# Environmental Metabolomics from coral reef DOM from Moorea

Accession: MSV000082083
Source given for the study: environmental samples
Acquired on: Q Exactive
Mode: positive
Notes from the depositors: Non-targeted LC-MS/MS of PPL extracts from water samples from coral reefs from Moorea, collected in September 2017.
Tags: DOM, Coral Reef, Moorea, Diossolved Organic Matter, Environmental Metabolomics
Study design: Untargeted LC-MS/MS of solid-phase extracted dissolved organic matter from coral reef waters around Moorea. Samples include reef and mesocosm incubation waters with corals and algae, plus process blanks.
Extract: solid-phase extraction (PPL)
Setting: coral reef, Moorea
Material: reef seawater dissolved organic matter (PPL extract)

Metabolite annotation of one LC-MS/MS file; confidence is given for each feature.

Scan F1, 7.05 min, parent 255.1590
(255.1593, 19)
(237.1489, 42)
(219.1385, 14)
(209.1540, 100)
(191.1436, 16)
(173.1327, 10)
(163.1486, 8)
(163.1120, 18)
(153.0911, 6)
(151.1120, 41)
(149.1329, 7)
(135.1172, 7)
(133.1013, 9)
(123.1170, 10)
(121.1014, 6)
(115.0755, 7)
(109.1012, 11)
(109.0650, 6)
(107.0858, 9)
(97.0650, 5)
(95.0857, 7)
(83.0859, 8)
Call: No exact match. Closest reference: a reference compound, CC(C(=O)O)=C1CCC2(C)CCC(O)C(C)C2C1=O ([M+H]+ 267.1591), shifted by -12.0000 (-C). (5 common, 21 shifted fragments) That gives C14H22O4 ([M+H]+). The formula is firmer than the structure.
Annotated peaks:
  83.0859 = C6H11+ (loss of C8H12O4)
  95.0857 = C7H11+ (loss of C7H12O4)
  97.0650 = C6H9O+ (loss of C8H14O3)
  107.0858 = C8H11+ (loss of C6H12O4)
  109.0650 = C7H9O+ (loss of C7H14O3)
  109.1012 = C8H13+ (loss of C6H10O4)
  121.1014 = C9H13+ (loss of C5H10O4)
  123.1170 = C9H15+ (loss of C5H8O4)
  133.1013 = C10H13+ (loss of C4H10O4)
  135.1172 = C10H15+ (loss of C4H8O4)
  149.1329 = C11H17+ (loss of C3H6O4)
  163.1120 = C11H15O+ (loss of C3H8O3)
  163.1486 = C12H19+ (loss of C2H4O4)
  173.1327 = C13H17+ (loss of CH6O4)
  191.1436 = C13H19O+ (loss of CH2O2 + H2O)
  209.1540 = C13H21O2+ (loss of CH2O2)
  219.1385 = C14H19O2+ (loss of 2 H2O)
  237.1489 = C14H21O3+ (loss of H2O)
  255.1593 = C14H23O4+ (precursor)

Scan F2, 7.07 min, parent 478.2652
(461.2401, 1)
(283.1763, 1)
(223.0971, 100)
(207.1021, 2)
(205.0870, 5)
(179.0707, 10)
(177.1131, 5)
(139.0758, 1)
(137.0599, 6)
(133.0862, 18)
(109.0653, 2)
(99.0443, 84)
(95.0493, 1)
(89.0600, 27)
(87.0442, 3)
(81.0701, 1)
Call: C22H40NO10+; most likely C22H36O10 as [M+NH4]+. No structure assigned.
Annotated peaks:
  89.0600 = C4H9O2+
  99.0443 = C5H7O2+
  133.0862 = C6H13O3+
  137.0599 = C8H9O2+
  177.1131 = C8H17O4+
  179.0707 = C10H11O3+
  205.0870 = C12H13O3+
  223.0971 = C12H15O4+

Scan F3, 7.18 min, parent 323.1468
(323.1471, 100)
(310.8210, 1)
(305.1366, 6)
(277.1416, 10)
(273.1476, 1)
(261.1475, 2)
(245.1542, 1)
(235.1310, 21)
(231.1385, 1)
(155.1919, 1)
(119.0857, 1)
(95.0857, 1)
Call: C15H24NaO6+; most likely C15H24O6 as [M+Na]+. No structure assigned.
Annotated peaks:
  235.1310 = C12H20NaO3+ (loss of C3H4O3)
  261.1475 = C14H22NaO3+ (loss of CH2O3)
  277.1416 = C14H22NaO4+ (loss of CH2O2)
  305.1366 = C15H22NaO5+ (loss of H2O)
  323.1471 = C15H24NaO6+ (precursor)

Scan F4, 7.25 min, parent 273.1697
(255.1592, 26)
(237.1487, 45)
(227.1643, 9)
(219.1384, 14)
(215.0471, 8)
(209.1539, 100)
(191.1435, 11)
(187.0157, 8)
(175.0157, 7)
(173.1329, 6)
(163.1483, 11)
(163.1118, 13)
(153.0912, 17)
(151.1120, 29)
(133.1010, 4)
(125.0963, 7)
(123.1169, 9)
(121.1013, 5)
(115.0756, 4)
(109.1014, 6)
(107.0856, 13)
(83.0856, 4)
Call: C14H25O5+; most likely C14H24O5 as [M+H]+. No structure assigned.
Annotated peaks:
  107.0856 = C8H11+ (loss of C6H14O5)
  109.1014 = C8H13+ (loss of C6H12O5)
  115.0756 = C6H11O2+ (loss of C8H14O3)
  121.1013 = C9H13+ (loss of C5H12O5)
  123.1169 = C9H15+ (loss of C5H10O5)
  125.0963 = C8H13O+ (loss of C6H12O4)
  151.1120 = C10H15O+ (loss of C4H10O4)
  153.0912 = C9H13O2+ (loss of C5H12O3)
  163.1118 = C11H15O+ (loss of C3H10O4)
  163.1483 = C12H19+ (loss of C2H6O5)
  173.1329 = C13H17+ (loss of CH8O5)
  191.1435 = C13H19O+ (loss of CH6O4)
  209.1539 = C13H21O2+ (loss of CH2O2 + H2O)
  219.1384 = C14H19O2+ (loss of 3 H2O)
  227.1643 = C13H23O3+ (loss of CH2O2)
  237.1487 = C14H21O3+ (loss of 2 H2O)
  255.1592 = C14H23O4+ (loss of H2O)

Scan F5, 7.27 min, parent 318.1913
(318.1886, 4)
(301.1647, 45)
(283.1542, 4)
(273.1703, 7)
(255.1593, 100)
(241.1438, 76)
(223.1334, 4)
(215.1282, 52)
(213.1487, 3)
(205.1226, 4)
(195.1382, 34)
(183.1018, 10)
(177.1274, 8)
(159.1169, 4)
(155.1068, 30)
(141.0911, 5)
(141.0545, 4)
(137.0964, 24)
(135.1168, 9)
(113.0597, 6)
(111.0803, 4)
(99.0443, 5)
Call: C15H28NO6+; most likely C15H24O6 as [M+NH4]+. No structure assigned.
Annotated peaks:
  99.0443 = C5H7O2+
  111.0803 = C7H11O+
  113.0597 = C6H9O2+
  135.1168 = C10H15+ (loss of C5H13NO6)
  137.0964 = C9H13O+ (loss of C6H15NO5)
  141.0911 = C8H13O2+ (loss of C7H15NO4)
  155.1068 = C9H15O2+ (loss of C6H13NO4)
  177.1274 = C12H17O+ (loss of C3H11NO5)
  183.1018 = C10H15O3+ (loss of C5H13NO3)
  195.1382 = C12H19O2+ (loss of C3H9NO4)
  205.1226 = C13H17O2+ (loss of C2H11NO4)
  215.1282 = C11H19O4+ (loss of C4H9NO2)
  223.1334 = C13H19O3+ (loss of C2H9NO3)
  241.1438 = C13H21O4+ (loss of C2H7NO2)
  255.1593 = C14H23O4+ (loss of CH5NO2)
  273.1703 = C14H25O5+ (loss of CH3NO)
  283.1542 = C15H23O5+ (loss of H2O + NH3)
  301.1647 = C15H25O6+ (loss of NH3)
  318.1886 = C15H28NO6+ (precursor)

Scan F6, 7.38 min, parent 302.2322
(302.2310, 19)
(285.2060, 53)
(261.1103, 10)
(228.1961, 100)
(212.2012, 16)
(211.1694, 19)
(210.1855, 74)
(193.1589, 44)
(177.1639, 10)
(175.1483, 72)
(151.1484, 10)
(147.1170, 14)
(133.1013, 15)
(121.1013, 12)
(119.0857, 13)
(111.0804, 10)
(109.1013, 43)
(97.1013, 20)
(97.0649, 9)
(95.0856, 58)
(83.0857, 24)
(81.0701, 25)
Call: The ion is C16H32NO4+.
Annotated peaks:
  81.0701 = C6H9+
  83.0857 = C6H11+
  95.0856 = C7H11+
  97.0649 = C6H9O+
  97.1013 = C7H13+
  109.1013 = C8H13+ (loss of C8H19NO4)
  111.0804 = C7H11O+ (loss of C9H21NO3)
  119.0857 = C9H11+ (loss of C7H21NO4)
  121.1013 = C9H13+ (loss of C7H19NO4)
  133.1013 = C10H13+ (loss of C6H19NO4)
  147.1170 = C11H15+ (loss of C5H17NO4)
  151.1484 = C11H19+ (loss of C5H13NO4)
  175.1483 = C13H19+ (loss of C3H13NO4)
  177.1639 = C13H21+ (loss of C3H11NO4)
  193.1589 = C13H21O+ (loss of C3H11NO3)
  210.1855 = C13H24NO+ (loss of C3H8O3)
  211.1694 = C13H23O2+ (loss of C3H9NO2)
  212.2012 = C13H26NO+ (loss of C3H6O3)
  228.1961 = C13H26NO2+ (loss of C3H6O2)
  285.2060 = C16H29O4+ (loss of NH3)
  302.2310 = C16H32NO4+ (precursor)

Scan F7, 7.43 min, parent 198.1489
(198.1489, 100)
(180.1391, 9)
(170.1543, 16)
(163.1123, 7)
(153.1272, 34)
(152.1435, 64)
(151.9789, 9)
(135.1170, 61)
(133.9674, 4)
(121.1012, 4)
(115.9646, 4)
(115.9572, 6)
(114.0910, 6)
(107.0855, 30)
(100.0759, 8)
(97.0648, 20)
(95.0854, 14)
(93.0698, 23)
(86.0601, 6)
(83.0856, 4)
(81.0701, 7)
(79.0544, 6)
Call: The ion is C11H20NO2+.
Annotated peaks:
  79.0544 = C6H7+ (loss of C5H13NO2)
  81.0701 = C6H9+ (loss of C5H11NO2)
  83.0856 = C6H11+ (loss of C5H9NO2)
  86.0601 = C4H8NO+ (loss of C7H12O)
  93.0698 = C7H9+ (loss of C4H11NO2)
  95.0854 = C7H11+ (loss of C4H9NO2)
  97.0648 = C6H9O+ (loss of C5H11NO)
  100.0759 = C5H10NO+ (loss of C6H10O)
  107.0855 = C8H11+ (loss of C3H9NO2)
  114.0910 = C6H12NO+ (loss of C5H8O)
  121.1012 = C9H13+ (loss of C2H7NO2)
  135.1170 = C10H15+ (loss of CH5NO2)
  152.1435 = C10H18N+ (loss of CH2O2)
  153.1272 = C10H17O+ (loss of CH3NO)
  163.1123 = C11H15O+ (loss of H2O + NH3)
  170.1543 = C10H20NO+ (loss of CO)
  180.1391 = C11H18NO+ (loss of H2O)
  198.1489 = C11H20NO2+ (precursor)

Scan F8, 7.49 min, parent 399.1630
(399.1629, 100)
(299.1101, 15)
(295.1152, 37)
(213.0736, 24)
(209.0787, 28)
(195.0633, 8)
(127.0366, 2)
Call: C17H28NaO9+; most likely C17H28O9 as [M+Na]+. No structure assigned.
Candidates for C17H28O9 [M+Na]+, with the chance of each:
  COC(=O)CC(C)OC(=O)CC(C)OC(=O)CC(C)OC(=O)CC(C)O (in silico) 20%
  other 80%
Annotated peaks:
  127.0366 = C4H8NaO3+
  195.0633 = C8H12NaO4+
  209.0787 = C9H14NaO4+ (loss of C8H14O5)
  213.0736 = C8H14NaO5+ (loss of C9H14O4)
  295.1152 = C13H20NaO6+ (loss of C4H8O3)
  299.1101 = C12H20NaO7+ (loss of C5H8O2)
  399.1629 = C17H28NaO9+ (precursor)

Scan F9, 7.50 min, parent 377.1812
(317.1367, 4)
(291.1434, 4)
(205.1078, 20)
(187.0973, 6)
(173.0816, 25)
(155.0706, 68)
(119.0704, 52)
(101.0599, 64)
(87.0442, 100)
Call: The ion is C17H29O9+. Class: Carboxylic acids and derivatives.
Annotated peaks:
  87.0442 = C4H7O2+
  101.0599 = C5H9O2+
  119.0704 = C5H11O3+
  155.0706 = C8H11O3+
  173.0816 = C8H13O4+
  187.0973 = C9H15O4+ (loss of C8H14O5)
  205.1078 = C9H17O5+ (loss of C8H12O4)

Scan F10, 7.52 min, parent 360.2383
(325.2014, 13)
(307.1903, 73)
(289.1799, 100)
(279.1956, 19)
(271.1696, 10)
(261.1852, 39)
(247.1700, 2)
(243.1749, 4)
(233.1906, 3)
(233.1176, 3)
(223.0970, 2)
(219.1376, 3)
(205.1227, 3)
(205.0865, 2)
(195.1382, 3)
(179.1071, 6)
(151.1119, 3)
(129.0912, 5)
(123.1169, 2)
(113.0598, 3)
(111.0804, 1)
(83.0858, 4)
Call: C18H34NO6+; most likely C18H30O6 as [M+NH4]+. No structure assigned.
Annotated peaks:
  83.0858 = C6H11+
  129.0912 = C7H13O2+
  179.1071 = C11H15O2+ (loss of C7H19NO4)
  243.1749 = C17H23O+ (loss of CH11NO5)
  261.1852 = C17H25O2+ (loss of CH9NO4)
  271.1696 = C18H23O2+ (loss of H11NO4)
  279.1956 = C17H27O3+ (loss of CH7NO3)
  289.1799 = C18H25O3+ (loss of H9NO3)
  307.1903 = C18H27O4+ (loss of 2 H2O + NH3)
  325.2014 = C18H29O5+ (loss of H2O + NH3)

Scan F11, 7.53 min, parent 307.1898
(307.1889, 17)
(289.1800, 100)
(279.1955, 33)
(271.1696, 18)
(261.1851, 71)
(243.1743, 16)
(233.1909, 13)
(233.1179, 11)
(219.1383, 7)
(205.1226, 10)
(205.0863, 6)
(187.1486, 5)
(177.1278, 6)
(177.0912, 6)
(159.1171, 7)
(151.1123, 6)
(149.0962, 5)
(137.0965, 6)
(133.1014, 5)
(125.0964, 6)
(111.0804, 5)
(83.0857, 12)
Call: The ion is C18H27O4+. Co-elutes with F10, which gives this ion as a fragment: possibly formed in the source.
Annotated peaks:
  83.0857 = C6H11+
  111.0804 = C7H11O+ (loss of C11H16O3)
  125.0964 = C8H13O+ (loss of C10H14O3)
  133.1014 = C10H13+ (loss of C8H14O4)
  137.0965 = C9H13O+ (loss of C9H14O3)
  149.0962 = C10H13O+ (loss of C8H14O3)
  151.1123 = C10H15O+ (loss of C8H12O3)
  159.1171 = C12H15+ (loss of C6H12O4)
  177.0912 = C11H13O2+ (loss of C7H14O2)
  177.1278 = C12H17O+ (loss of C6H10O3)
  187.1486 = C14H19+ (loss of C4H8O4)
  205.0863 = C12H13O3+ (loss of C6H14O)
  205.1226 = C13H17O2+ (loss of C5H10O2)
  219.1383 = C14H19O2+ (loss of C4H8O2)
  233.1179 = C14H17O3+ (loss of C4H10O)
  233.1909 = C16H25O+ (loss of C2H2O3)
  243.1743 = C17H23O+ (loss of CH2O2 + H2O)
  261.1851 = C17H25O2+ (loss of CH2O2)
  271.1696 = C18H23O2+ (loss of 2 H2O)
  279.1955 = C17H27O3+ (loss of CO)
  289.1800 = C18H25O3+ (loss of H2O)
  307.1889 = C18H27O4+ (precursor)

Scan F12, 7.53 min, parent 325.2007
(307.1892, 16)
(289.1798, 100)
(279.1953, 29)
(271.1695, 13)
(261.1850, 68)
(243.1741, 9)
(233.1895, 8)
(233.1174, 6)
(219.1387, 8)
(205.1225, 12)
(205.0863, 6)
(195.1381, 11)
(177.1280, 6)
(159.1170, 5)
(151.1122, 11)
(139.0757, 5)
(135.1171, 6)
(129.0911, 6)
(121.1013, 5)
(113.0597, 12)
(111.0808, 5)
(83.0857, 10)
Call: The ion is C18H29O5+.
Annotated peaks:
  83.0857 = C6H11+
  111.0808 = C7H11O+
  113.0597 = C6H9O2+
  121.1013 = C9H13+
  129.0911 = C7H13O2+ (loss of C11H16O3)
  135.1171 = C10H15+ (loss of C8H14O5)
  139.0757 = C8H11O2+ (loss of C10H18O3)
  151.1122 = C10H15O+ (loss of C8H14O4)
  159.1170 = C12H15+ (loss of C6H14O5)
  177.1280 = C12H17O+ (loss of C6H12O4)
  195.1381 = C12H19O2+ (loss of C6H10O3)
  205.1225 = C13H17O2+ (loss of C5H12O3)
  219.1387 = C14H19O2+ (loss of C4H10O3)
  233.1895 = C16H25O+ (loss of C2H4O4)
  243.1741 = C17H23O+ (loss of CH6O4)
  261.1850 = C17H25O2+ (loss of CH2O2 + H2O)
  271.1695 = C18H23O2+ (loss of 3 H2O)
  279.1953 = C17H27O3+ (loss of CH2O2)
  289.1798 = C18H25O3+ (loss of 2 H2O)

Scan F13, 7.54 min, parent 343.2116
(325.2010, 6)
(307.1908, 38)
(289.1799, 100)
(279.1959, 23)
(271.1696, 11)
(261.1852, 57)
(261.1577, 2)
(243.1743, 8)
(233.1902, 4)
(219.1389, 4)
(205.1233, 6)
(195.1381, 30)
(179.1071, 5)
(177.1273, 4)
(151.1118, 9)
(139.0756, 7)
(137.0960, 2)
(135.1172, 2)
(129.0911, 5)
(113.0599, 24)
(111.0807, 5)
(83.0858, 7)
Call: The ion is C18H31O6+.
Annotated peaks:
  83.0858 = C6H11+
  111.0807 = C7H11O+
  113.0599 = C6H9O2+
  129.0911 = C7H13O2+
  139.0756 = C8H11O2+
  151.1118 = C10H15O+ (loss of C8H16O5)
  179.1071 = C11H15O2+ (loss of C7H16O4)
  195.1381 = C12H19O2+ (loss of C6H12O4)
  233.1902 = C16H25O+ (loss of C2H6O5)
  243.1743 = C17H23O+ (loss of CH8O5)
  261.1852 = C17H25O2+ (loss of CH6O4)
  271.1696 = C18H23O2+ (loss of H8O4)
  279.1959 = C17H27O3+ (loss of CH2O2 + H2O)
  289.1799 = C18H25O3+ (loss of 3 H2O)
  307.1908 = C18H27O4+ (loss of 2 H2O)
  325.2010 = C18H29O5+ (loss of H2O)

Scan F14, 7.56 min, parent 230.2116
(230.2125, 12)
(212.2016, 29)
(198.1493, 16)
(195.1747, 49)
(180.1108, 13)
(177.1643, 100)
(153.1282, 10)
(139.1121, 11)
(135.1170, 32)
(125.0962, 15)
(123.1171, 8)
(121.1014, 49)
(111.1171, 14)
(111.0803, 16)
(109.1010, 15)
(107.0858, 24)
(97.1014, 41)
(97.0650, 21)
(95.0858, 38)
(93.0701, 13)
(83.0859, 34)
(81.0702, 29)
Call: The ion is C13H28NO2+. Class: Fatty Acyls.
Annotated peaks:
  81.0702 = C6H9+ (loss of C7H19NO2)
  83.0859 = C6H11+ (loss of C7H17NO2)
  93.0701 = C7H9+ (loss of C6H19NO2)
  95.0858 = C7H11+ (loss of C6H17NO2)
  97.0650 = C6H9O+ (loss of C7H19NO)
  97.1014 = C7H13+ (loss of C6H15NO2)
  107.0858 = C8H11+ (loss of C5H17NO2)
  109.1010 = C8H13+ (loss of C5H15NO2)
  111.0803 = C7H11O+ (loss of C6H17NO)
  111.1171 = C8H15+ (loss of C5H13NO2)
  121.1014 = C9H13+ (loss of C4H15NO2)
  123.1171 = C9H15+ (loss of C4H13NO2)
  125.0962 = C8H13O+ (loss of C5H15NO)
  135.1170 = C10H15+ (loss of C3H13NO2)
  153.1282 = C10H17O+ (loss of C3H11NO)
  177.1643 = C13H21+ (loss of 2 H2O + NH3)
  195.1747 = C13H23O+ (loss of H2O + NH3)
  212.2016 = C13H26NO+ (loss of H2O)
  230.2125 = C13H28NO2+ (precursor)

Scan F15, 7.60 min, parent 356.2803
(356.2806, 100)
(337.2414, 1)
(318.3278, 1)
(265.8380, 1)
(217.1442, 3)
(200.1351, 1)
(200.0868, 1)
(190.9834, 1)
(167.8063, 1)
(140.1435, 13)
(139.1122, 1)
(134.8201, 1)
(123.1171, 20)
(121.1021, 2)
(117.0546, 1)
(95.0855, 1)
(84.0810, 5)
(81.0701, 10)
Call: C20H38NO4+; most likely C20H37NO4 as [M+H]+. No structure assigned. Class: Fatty Acyls.
Candidates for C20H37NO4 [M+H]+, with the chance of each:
  COC(=O)CCCCCCCCC(=O)OC1CC(C)(C)NC(C)(C)C1 (in silico) 20%
  other 80%
Annotated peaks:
  81.0701 = C6H9+
  84.0810 = C5H10N+
  95.0855 = C7H11+
  117.0546 = C5H9O3+
  121.1021 = C9H13+
  123.1171 = C9H15+
  139.1122 = C9H15O+
  140.1435 = C9H18N+
  217.1442 = C11H21O4+ (loss of C9H17N)
  356.2806 = C20H38NO4+ (precursor)

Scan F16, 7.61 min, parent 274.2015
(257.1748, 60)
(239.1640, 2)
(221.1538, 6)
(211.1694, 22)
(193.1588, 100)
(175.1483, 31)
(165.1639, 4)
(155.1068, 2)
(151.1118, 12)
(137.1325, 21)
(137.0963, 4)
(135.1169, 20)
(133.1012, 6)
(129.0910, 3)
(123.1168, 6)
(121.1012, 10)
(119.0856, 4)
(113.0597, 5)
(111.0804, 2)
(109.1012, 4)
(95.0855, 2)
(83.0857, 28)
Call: The ion is C14H28NO4+.
Annotated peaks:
  83.0857 = C6H11+ (loss of C8H17NO4)
  109.1012 = C8H13+ (loss of C6H15NO4)
  113.0597 = C6H9O2+ (loss of C8H19NO2)
  119.0856 = C9H11+ (loss of C5H17NO4)
  121.1012 = C9H13+ (loss of C5H15NO4)
  123.1168 = C9H15+ (loss of C5H13NO4)
  133.1012 = C10H13+ (loss of C4H15NO4)
  135.1169 = C10H15+ (loss of C4H13NO4)
  137.0963 = C9H13O+ (loss of C5H15NO3)
  137.1325 = C10H17+ (loss of C4H11NO4)
  165.1639 = C12H21+ (loss of C2H7NO4)
  175.1483 = C13H19+ (loss of CH9NO4)
  193.1588 = C13H21O+ (loss of CH7NO3)
  211.1694 = C13H23O2+ (loss of CH5NO2)
  221.1538 = C14H21O2+ (loss of 2 H2O + NH3)
  257.1748 = C14H25O4+ (loss of NH3)

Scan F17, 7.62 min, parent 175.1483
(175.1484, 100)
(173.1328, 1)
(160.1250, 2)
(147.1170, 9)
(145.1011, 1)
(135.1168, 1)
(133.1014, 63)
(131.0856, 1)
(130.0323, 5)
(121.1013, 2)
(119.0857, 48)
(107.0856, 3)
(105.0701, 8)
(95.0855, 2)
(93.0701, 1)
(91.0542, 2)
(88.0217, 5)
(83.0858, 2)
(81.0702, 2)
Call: The ion is C13H19+.
Annotated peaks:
  105.0701 = C8H9+ (loss of C5H10)
  107.0856 = C8H11+ (loss of C5H8)
  119.0857 = C9H11+ (loss of C4H8)
  133.1014 = C10H13+ (loss of C3H6)
  147.1170 = C11H15+ (loss of C2H4)
  175.1484 = C13H19+ (precursor)

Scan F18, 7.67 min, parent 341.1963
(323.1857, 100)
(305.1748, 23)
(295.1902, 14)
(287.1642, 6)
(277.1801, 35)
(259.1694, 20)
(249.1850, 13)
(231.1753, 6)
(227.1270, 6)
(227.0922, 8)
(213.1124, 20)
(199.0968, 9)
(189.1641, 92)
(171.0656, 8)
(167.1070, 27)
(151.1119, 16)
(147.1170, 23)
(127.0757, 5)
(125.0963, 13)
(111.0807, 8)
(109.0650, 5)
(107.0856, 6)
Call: The ion is C18H29O6+.
Annotated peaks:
  107.0856 = C8H11+
  109.0650 = C7H9O+
  111.0807 = C7H11O+
  125.0963 = C8H13O+
  127.0757 = C7H11O2+
  147.1170 = C11H15+ (loss of C7H14O6)
  151.1119 = C10H15O+ (loss of C8H14O5)
  167.1070 = C10H15O2+ (loss of C8H14O4)
  171.0656 = C8H11O4+ (loss of C10H18O2)
  189.1641 = C14H21+ (loss of C4H8O6)
  199.0968 = C10H15O4+ (loss of C8H14O2)
  213.1124 = C11H17O4+ (loss of C7H12O2)
  227.0922 = C11H15O5+ (loss of C7H14O)
  231.1753 = C16H23O+ (loss of C2H6O5)
  249.1850 = C16H25O2+ (loss of C2H4O4)
  259.1694 = C17H23O2+ (loss of CH6O4)
  277.1801 = C17H25O3+ (loss of CH2O2 + H2O)
  287.1642 = C18H23O3+ (loss of 3 H2O)
  295.1902 = C17H27O4+ (loss of CH2O2)
  305.1748 = C18H25O4+ (loss of 2 H2O)
  323.1857 = C18H27O5+ (loss of H2O)

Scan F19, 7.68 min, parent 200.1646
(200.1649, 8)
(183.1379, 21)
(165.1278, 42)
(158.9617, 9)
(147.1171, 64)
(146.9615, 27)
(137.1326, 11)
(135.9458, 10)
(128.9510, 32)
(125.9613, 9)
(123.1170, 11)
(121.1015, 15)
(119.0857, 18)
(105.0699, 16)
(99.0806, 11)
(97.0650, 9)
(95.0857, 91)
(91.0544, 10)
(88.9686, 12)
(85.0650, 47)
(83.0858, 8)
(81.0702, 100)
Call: The ion is C11H22NO2+.
Annotated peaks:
  81.0702 = C6H9+ (loss of C5H13NO2)
  83.0858 = C6H11+ (loss of C5H11NO2)
  85.0650 = C5H9O+ (loss of C6H13NO)
  91.0544 = C7H7+ (loss of C4H15NO2)
  95.0857 = C7H11+ (loss of C4H11NO2)
  97.0650 = C6H9O+ (loss of C5H13NO)
  99.0806 = C6H11O+ (loss of C5H11NO)
  105.0699 = C8H9+ (loss of C3H13NO2)
  119.0857 = C9H11+ (loss of C2H11NO2)
  121.1015 = C9H13+ (loss of C2H9NO2)
  123.1170 = C9H15+ (loss of C2H7NO2)
  137.1326 = C10H17+ (loss of CH5NO2)
  147.1171 = C11H15+ (loss of 2 H2O + NH3)
  165.1278 = C11H17O+ (loss of H2O + NH3)
  183.1379 = C11H19O2+ (loss of NH3)
  200.1649 = C11H22NO2+ (precursor)

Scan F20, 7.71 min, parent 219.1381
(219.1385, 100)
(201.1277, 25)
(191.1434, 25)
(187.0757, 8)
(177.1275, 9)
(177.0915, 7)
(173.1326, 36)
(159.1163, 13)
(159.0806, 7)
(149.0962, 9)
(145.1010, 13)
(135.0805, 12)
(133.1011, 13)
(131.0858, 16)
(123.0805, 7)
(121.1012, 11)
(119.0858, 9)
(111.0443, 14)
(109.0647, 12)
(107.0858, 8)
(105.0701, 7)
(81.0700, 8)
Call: The ion is C14H19O2+.
Annotated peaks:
  81.0700 = C6H9+ (loss of C8H10O2)
  105.0701 = C8H9+ (loss of C6H10O2)
  107.0858 = C8H11+ (loss of C6H8O2)
  109.0647 = C7H9O+ (loss of C7H10O)
  111.0443 = C6H7O2+ (loss of C8H12)
  119.0858 = C9H11+ (loss of C5H8O2)
  121.1012 = C9H13+ (loss of C5H6O2)
  123.0805 = C8H11O+ (loss of C6H8O)
  131.0858 = C10H11+ (loss of C4H8O2)
  133.1011 = C10H13+ (loss of C4H6O2)
  135.0805 = C9H11O+ (loss of C5H8O)
  145.1010 = C11H13+ (loss of C3H6O2)
  149.0962 = C10H13O+ (loss of C4H6O)
  159.0806 = C11H11O+ (loss of C3H8O)
  159.1163 = C12H15+ (loss of C2H4O2)
  173.1326 = C13H17+ (loss of CH2O2)
  177.0915 = C11H13O2+ (loss of C3H6)
  177.1275 = C12H17O+ (loss of C2H2O)
  191.1434 = C13H19O+ (loss of CO)
  201.1277 = C14H17O+ (loss of H2O)
  219.1385 = C14H19O2+ (precursor)
